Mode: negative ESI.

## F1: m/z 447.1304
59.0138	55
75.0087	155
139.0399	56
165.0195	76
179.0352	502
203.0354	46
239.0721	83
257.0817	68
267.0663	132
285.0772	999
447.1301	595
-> Ion C22H23O10-, likely [M-H]- of C22H24O10; structure open. Confidence 0.99. Energy setting: 27.5.
Fragment ions: 59.0138 C2H3O2-; 75.0087 C2H3O3-; 139.0399 C7H7O3-; 165.0195 C8H5O4-; 179.0352 C9H7O4-; 203.0354 C11H7O4-; 239.0721 C15H11O3-; 257.0817 C15H13O4-; 267.0663 C16H11O4-; 285.0772 C16H13O5-; 447.1301 precursor

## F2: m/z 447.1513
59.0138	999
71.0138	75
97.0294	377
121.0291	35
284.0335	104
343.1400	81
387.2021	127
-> The ion is C19H27O12-. Confidence 0.94. Energy setting: 27.5.
Candidates for C19H28O12 [M-H]-, with the chance of each: COC(=O)C1=COC(OC2OC(CO)C(O)C(O)C2O)C2C1C(O)CC2(C)OC(C)=O (0.17); none of these (0.83)
Fragment ions: 59.0138 C2H3O2-; 71.0138 C3H3O2-; 97.0294 C5H5O2-; 343.1400 C16H23O8-

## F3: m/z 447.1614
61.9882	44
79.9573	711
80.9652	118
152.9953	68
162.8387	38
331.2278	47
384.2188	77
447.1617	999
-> Unknown. Energy setting: 27.5.

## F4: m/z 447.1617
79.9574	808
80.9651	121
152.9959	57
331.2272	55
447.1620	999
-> Unassigned. Energy setting: 27.5.

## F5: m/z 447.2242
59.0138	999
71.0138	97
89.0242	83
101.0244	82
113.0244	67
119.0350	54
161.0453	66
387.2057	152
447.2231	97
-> The ion is C21H35O10-. Class: Prenol lipids. Confidence 1.00. Energy setting: 27.5.
Fragment ions: 59.0138 C2H3O2-; 71.0138 C3H3O2-; 89.0242 C3H5O3-; 101.0244 C4H5O3-; 113.0244 C5H5O3-; 119.0350 C4H7O4-; 161.0453 C6H9O5-; 447.2231 precursor

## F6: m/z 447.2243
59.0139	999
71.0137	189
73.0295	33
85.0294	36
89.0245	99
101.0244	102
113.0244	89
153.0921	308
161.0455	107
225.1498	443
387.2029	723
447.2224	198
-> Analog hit: Dihydroroseoside | CC(C=CC1(O)C(C)CC(=O)CC1(C)C)OC1OC(CO)C(O)C(O)C1O | [M+HCOO]- | delta +14.0157 | +CH2. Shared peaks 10, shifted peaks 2. That gives C20H34O8 ([M+HCOO]-). Most simply one more CH2 (methylated form or homolog), position undetermined. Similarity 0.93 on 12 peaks. Energy setting: 27.5.
Fragment ions: 59.0139 C2H3O2-; 71.0137 C3H3O2-; 73.0295 C3H5O2-; 85.0294 C4H5O2-; 89.0245 C3H5O3-; 101.0244 C4H5O3-; 113.0244 C5H5O3-; 153.0921 C9H13O2-; 161.0455 C6H9O5-; 225.1498 C13H21O3-; 387.2029 C19H31O8- loss of C2H4O2; 447.2224 precursor

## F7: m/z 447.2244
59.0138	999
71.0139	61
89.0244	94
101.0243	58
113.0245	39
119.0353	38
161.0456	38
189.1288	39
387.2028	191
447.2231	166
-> The ion is C21H35O10-. Class: Prenol lipids. Confidence 1.00. Energy setting: 27.5.
Fragment ions: 59.0138 C2H3O2-; 71.0139 C3H3O2-; 89.0244 C3H5O3-; 101.0243 C4H5O3-; 387.2028 C19H31O8- loss of C2H4O2; 447.2231 precursor

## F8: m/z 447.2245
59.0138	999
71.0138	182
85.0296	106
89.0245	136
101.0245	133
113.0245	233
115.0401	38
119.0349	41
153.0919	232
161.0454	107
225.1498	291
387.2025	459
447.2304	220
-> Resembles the [M+HCOO]- spectrum of Dihydroroseoside (CC(C=CC1(O)C(C)CC(=O)CC1(C)C)OC1OC(CO)C(O)C(O)C1O, m/z 433.2079); the precursor differs by +CH2. 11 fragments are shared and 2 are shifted. So [M+HCOO]- of C20H34O8. Most simply one more CH2 (methylated form or homolog), position undetermined. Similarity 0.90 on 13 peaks. Energy setting: 27.5.
Fragment ions: 59.0138 C2H3O2-; 71.0138 C3H3O2-; 85.0296 C4H5O2-; 89.0245 C3H5O3-; 101.0245 C4H5O3-; 113.0245 C5H5O3-; 115.0401 C5H7O3-; 119.0349 C4H7O4-; 153.0919 C9H13O2-; 161.0454 C6H9O5-; 225.1498 C13H21O3-; 387.2025 C19H31O8- loss of C2H4O2

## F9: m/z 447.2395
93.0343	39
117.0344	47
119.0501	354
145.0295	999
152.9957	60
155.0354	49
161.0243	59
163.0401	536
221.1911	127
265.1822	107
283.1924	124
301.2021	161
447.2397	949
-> Ion C25H35O7-, likely [M-H]- of C25H36O7; structure open. Confidence 0.99. Energy setting: 27.5.
Fragment ions: 117.0344 C8H5O-; 119.0501 C8H7O-; 145.0295 C9H5O2-; 155.0354 C7H7O4-; 161.0243 C9H5O3-; 163.0401 C9H7O3-; 221.1911 C15H25O-; 265.1822 C16H25O3-; 283.1924 C16H27O4-; 301.2021 C16H29O5-; 447.2397 precursor

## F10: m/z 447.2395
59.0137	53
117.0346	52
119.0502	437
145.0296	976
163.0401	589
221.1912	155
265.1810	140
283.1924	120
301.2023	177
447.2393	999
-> Ion C25H35O7-, likely [M-H]- of C25H36O7; structure open. Confidence 0.99. Energy setting: 27.5.
Fragment ions: 59.0137 C2H3O2-; 117.0346 C8H5O-; 119.0502 C8H7O-; 145.0296 C9H5O2-; 163.0401 C9H7O3-; 221.1912 C15H25O-; 265.1810 C16H25O3-; 283.1924 C16H27O4-; 301.2023 C16H29O5-; 447.2393 precursor

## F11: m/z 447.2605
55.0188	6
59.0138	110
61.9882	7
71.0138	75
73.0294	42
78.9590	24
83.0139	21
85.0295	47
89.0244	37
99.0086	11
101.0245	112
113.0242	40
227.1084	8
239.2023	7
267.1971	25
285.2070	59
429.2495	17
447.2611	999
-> Ion C22H39O9-, likely [M-H]- of C22H40O9; structure open. Confidence 0.96. Energy setting: 27.5.
Fragment ions: 55.0188 C3H3O-; 59.0138 C2H3O2-; 71.0138 C3H3O2-; 73.0294 C3H5O2-; 83.0139 C4H3O2-; 85.0295 C4H5O2-; 89.0244 C3H5O3-; 99.0086 C4H3O3-; 101.0245 C4H5O3-; 113.0242 C5H5O3-; 227.1084 C15H15O2-; 239.2023 C15H27O2-; 267.1971 C16H27O3-; 285.2070 C16H29O4-; 429.2495 C22H37O8- loss of H2O; 447.2611 precursor

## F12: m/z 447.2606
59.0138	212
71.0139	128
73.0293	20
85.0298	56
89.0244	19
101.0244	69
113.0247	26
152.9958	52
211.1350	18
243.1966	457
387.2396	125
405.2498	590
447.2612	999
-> The ion is C22H39O9-. Confidence 1.00. Energy setting: 27.5.
Fragment ions: 59.0138 C2H3O2-; 71.0139 C3H3O2-; 85.0298 C4H5O2-; 101.0244 C4H5O3-; 113.0247 C5H5O3-; 243.1966 C14H27O3-; 387.2396 C20H35O7- loss of C2H4O2; 405.2498 C20H37O8- loss of C2H2O; 447.2612 precursor

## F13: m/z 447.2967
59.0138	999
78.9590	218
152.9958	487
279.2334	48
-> Unassigned. Energy setting: 27.5.

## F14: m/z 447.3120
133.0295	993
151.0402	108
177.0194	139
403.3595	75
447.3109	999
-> Ion formula probably C27H43O5-. Confidence 0.86. Energy setting: 27.5.
Candidates for C27H44O5 [M-H]-, with the chance of each: 3-acetyloxy-5-octadecoxybenzoic acid, CCCCCCCCCCCCCCCCCCOc1cc(OC(C)=O)cc(C(=O)O)c1 (0.07); CCCCCCCCCCCCCCCCCCOC(=O)C=Cc1cc(O)c(O)c(O)c1 (in silico) (0.05); CCCCCCCCCCCC(C)CCCCCOC(=O)C=Cc1ccc(O)c(O)c1O (in silico) (0.03); none of these (0.85)
Fragment ions: 133.0295 C8H5O2-; 151.0402 C8H7O3-; 177.0194 C9H5O4-; 447.3109 precursor

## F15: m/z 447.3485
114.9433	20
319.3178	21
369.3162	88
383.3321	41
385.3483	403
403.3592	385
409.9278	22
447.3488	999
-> The ion is C28H47O4-. Confidence 0.99. Energy setting: 27.5.
Candidates for C28H48O4 [M-H]-, with the chance of each: CC(C)CCCC(C)C1CCC2C3C(O)CC4(C(=O)O)CC(O)CCC4(C)C3CCC12C (0.20); CC(C)C(C)CCC(C)C1CCC2C3C(CCC12C)C1(C)CCC(O)CC1(O)C3C(=O)O (0.12); 1,4-didecylcyclohexa-3,5-diene-1,2-dicarboxylic acid, CCCCCCCCCCC1=CC(C(=O)O)C(CCCCCCCCCC)(C(=O)O)C=C1 (0.05); none of these (0.63)
Fragment ions: 369.3162 C26H41O- loss of C2H6O3; 383.3321 C27H43O- loss of CH2O2 + H2O; 385.3483 C27H45O- loss of CH2O3; 403.3592 C27H47O2- loss of CO2; 447.3488 precursor

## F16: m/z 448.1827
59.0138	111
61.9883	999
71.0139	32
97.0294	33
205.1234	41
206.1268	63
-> Not annotated. Energy setting: 27.5.

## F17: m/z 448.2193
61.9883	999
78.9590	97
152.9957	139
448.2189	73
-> No annotation. Energy setting: 27.5.

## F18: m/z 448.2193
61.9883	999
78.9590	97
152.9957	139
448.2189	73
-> Not annotated. Energy setting: 27.5.

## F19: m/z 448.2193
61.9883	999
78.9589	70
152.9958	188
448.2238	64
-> Unassigned. Energy setting: 27.5.

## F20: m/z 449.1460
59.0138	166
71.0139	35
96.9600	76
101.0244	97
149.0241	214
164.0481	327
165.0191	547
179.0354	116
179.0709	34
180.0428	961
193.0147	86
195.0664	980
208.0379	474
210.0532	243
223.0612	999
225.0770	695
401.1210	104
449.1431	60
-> The ion is C22H25O10-. Confidence 1.00. Energy setting: 27.5.
Fragment ions: 59.0138 C2H3O2-; 101.0244 C4H5O3-; 149.0241 C8H5O3-; 164.0481 C9H8O3-•; 165.0191 C8H5O4-; 179.0354 C9H7O4-; 180.0428 C9H8O4-•; 193.0147 C9H5O5-; 195.0664 C10H11O4-; 208.0379 C10H8O5-•; 210.0532 C10H10O5-•; 223.0612 C11H11O5-; 225.0770 C11H13O5-; 449.1431 precursor

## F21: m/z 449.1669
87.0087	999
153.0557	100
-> The ion is C19H29O12-. Confidence 0.91. Energy setting: 27.5.
Fragment ions: 87.0087 C3H3O3-; 153.0557 C8H9O3-

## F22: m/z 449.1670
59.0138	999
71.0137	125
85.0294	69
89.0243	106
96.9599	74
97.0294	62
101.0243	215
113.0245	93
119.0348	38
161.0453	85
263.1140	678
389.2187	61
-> Ion formula probably C19H29O12-. Confidence 0.64. Energy setting: 27.5.
Fragment ions: 59.0138 C2H3O2-; 71.0137 C3H3O2-; 85.0294 C4H5O2-; 89.0243 C3H5O3-; 97.0294 C5H5O2-; 101.0243 C4H5O3-; 113.0245 C5H5O3-; 161.0453 C6H9O5-; 263.1140 C11H19O7-

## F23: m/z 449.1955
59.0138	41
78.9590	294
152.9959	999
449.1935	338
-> Unassigned. Energy setting: 27.5.

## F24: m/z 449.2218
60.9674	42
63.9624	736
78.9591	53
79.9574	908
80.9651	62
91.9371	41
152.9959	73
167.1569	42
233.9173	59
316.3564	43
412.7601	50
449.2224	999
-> No annotation. Energy setting: 27.5.

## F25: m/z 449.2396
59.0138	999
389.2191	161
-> The ion is C21H37O10-. Confidence 1.00. Energy setting: 27.5.
Fragment ions: 59.0138 C2H3O2-; 389.2191 C19H33O8- loss of C2H4O2

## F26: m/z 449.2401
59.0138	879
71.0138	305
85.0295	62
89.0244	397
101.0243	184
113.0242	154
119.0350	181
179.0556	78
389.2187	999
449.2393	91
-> The ion is C21H37O10-. Confidence 1.00. Energy setting: 27.5.
Fragment ions: 59.0138 C2H3O2-; 71.0138 C3H3O2-; 85.0295 C4H5O2-; 89.0244 C3H5O3-; 101.0243 C4H5O3-; 113.0242 C5H5O3-; 119.0350 C4H7O4-; 179.0556 C6H11O6-; 389.2187 C19H33O8- loss of C2H4O2; 449.2393 precursor

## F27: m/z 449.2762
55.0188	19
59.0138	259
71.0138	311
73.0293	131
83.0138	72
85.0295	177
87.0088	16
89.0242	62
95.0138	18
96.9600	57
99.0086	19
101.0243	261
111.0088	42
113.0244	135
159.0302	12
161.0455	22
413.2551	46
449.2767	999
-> Ion C22H41O9-, likely [M-H]- of C22H42O9; structure open. Confidence 0.99. Energy setting: 27.5.
Fragment ions: 55.0188 C3H3O-; 59.0138 C2H3O2-; 71.0138 C3H3O2-; 73.0293 C3H5O2-; 83.0138 C4H3O2-; 85.0295 C4H5O2-; 87.0088 C3H3O3-; 89.0242 C3H5O3-; 95.0138 C5H3O2-; 99.0086 C4H3O3-; 101.0243 C4H5O3-; 111.0088 C5H3O3-; 113.0244 C5H5O3-; 161.0455 C6H9O5-; 413.2551 C22H37O7- loss of 2 H2O; 449.2767 precursor

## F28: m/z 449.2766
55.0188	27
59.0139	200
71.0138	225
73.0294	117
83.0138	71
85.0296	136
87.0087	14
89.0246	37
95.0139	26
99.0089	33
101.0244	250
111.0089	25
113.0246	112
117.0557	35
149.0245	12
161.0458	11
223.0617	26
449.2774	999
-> Ion C22H41O9-, likely [M-H]- of C22H42O9; structure open. Confidence 0.99. Energy setting: 27.5.
Fragment ions: 55.0188 C3H3O-; 59.0139 C2H3O2-; 71.0138 C3H3O2-; 73.0294 C3H5O2-; 83.0138 C4H3O2-; 85.0296 C4H5O2-; 87.0087 C3H3O3-; 89.0246 C3H5O3-; 95.0139 C5H3O2-; 99.0089 C4H3O3-; 101.0244 C4H5O3-; 111.0089 C5H3O3-; 113.0246 C5H5O3-; 117.0557 C5H9O3-; 149.0245 C8H5O3-; 161.0458 C6H9O5-; 223.0617 C11H11O5-; 449.2774 precursor

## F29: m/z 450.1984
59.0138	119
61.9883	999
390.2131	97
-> No confident match or formula. Energy setting: 27.5.

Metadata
Source given for the study: Coptis chinensis
MS platform: Q Exactive
Data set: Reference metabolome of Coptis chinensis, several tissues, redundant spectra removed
